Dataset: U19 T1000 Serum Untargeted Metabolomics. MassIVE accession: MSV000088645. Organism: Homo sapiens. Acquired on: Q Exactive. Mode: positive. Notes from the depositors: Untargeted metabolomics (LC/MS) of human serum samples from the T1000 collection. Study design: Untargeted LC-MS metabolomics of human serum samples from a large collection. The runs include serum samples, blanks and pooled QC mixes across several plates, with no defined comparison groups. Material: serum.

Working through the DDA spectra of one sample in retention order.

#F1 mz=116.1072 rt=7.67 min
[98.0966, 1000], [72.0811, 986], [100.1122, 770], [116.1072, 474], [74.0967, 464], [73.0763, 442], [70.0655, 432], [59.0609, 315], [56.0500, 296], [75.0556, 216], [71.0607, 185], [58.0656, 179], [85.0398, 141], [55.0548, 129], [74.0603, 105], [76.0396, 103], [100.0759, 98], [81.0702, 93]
The ion is C6H14NO+.
Assigned peaks: 55.0548 = C4H7+ (C2H7NO lost); 56.0500 = C3H6N+ (C3H8O lost); 58.0656 = C3H8N+ (C3H6O lost); 70.0655 = C4H8N+ (C2H6O lost); 72.0811 = C4H10N+ (C2H4O lost); 74.0603 = C3H8NO+ (C3H6 lost); 74.0967 = C4H12N+ (C2H2O lost); 81.0702 = C6H9+ (H2O + NH3 lost); 98.0966 = C6H12N+ (H2O lost); 100.0759 = C5H10NO+ (CH4 lost); 116.1072 = C6H14NO+ (precursor)

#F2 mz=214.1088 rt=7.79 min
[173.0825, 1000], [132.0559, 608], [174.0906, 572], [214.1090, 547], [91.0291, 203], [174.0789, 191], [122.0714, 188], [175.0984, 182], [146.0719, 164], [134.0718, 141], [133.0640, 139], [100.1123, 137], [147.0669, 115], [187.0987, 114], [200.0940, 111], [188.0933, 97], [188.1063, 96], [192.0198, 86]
The ion is C11H12N5+.
Assigned peaks: 91.0291 = C5H3N2+ (C6H9N3 lost); 122.0714 = C6H8N3+ (C5H4N2 lost); 132.0559 = C7H6N3+ (C4H6N2 lost); 133.0640 = C7H7N3+•; 134.0718 = C7H8N3+ (C4H4N2 lost); 146.0719 = C8H8N3+ (C3H4N2 lost); 147.0669 = C7H7N4+ (C4H5N lost); 173.0825 = C9H9N4+ (C2H3N lost); 174.0906 = C9H10N4+•; 175.0984 = C9H11N4+ (C2HN lost); 187.0987 = C10H11N4+ (HCN lost); 188.0933 = C9H10N5+ (C2H2 lost); 200.0940 = C10H10N5+ (CH2 lost); 214.1090 = C11H12N5+ (precursor)

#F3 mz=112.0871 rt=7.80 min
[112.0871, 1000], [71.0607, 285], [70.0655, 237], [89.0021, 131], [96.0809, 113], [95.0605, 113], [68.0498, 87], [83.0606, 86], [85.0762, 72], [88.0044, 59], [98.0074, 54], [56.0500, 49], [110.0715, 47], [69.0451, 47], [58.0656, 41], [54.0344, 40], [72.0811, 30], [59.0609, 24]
The ion is C5H10N3+.
Assigned peaks: 54.0344 = C3H4N+ (C2H6N2 lost); 56.0500 = C3H6N+ (C2H4N2 lost); 58.0656 = C3H8N+ (C2H2N2 lost); 59.0609 = C2H7N2+ (C3H3N lost); 68.0498 = C4H6N+ (CH4N2 lost); 69.0451 = C3H5N2+ (C2H5N lost); 70.0655 = C4H8N+ (CH2N2 lost); 71.0607 = C3H7N2+ (C2H3N lost); 72.0811 = C4H10N+ (CN2 lost); 83.0606 = C4H7N2+ (CH3N lost); 85.0762 = C4H9N2+ (HCN lost); 95.0605 = C5H7N2+ (NH3 lost); 112.0871 = C5H10N3+ (precursor)
